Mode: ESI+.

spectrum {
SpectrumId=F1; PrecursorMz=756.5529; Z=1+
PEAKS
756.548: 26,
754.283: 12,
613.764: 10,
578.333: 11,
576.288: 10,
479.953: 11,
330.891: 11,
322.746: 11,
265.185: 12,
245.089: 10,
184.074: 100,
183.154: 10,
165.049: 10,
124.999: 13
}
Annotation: [M+H]+ of PC 34:3, C42H78NO8P (rule-based lipid annotation). RT = 6.7 min.
Peak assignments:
m/z 756.548 precursor
m/z 124.999 C2H6O4P+

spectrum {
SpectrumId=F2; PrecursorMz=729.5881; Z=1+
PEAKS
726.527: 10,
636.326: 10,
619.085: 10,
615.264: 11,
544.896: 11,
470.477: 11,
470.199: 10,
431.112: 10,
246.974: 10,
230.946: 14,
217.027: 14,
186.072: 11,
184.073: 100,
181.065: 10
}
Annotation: Fragments are those of a sphingomyelin. Mass fits SM 36:2;O2, C41H81N2O6P, as [M+H]+. RT = 6.8 min.
Peak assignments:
m/z 181.065 C13H9O+

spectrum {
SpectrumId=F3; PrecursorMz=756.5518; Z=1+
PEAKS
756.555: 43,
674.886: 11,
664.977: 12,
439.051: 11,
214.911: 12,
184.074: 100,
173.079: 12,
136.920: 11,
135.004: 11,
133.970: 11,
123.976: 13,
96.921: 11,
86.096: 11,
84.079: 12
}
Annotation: [M+H]+ of PC 34:3, C42H78NO8P (rule-based lipid annotation). Sum composition; the individual chains are not resolved. RT = 6.6 min.
Peak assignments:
m/z 756.555 precursor
m/z 86.096 C5H12N+

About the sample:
Organism or sample type: Homo sapiens
Mass spectrometer: maXis 4G
Preparation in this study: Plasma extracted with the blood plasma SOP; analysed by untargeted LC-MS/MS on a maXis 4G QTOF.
Clinical group: liver cirrhosis
Material: blood plasma
Data set: Nobel twin study blood plasma
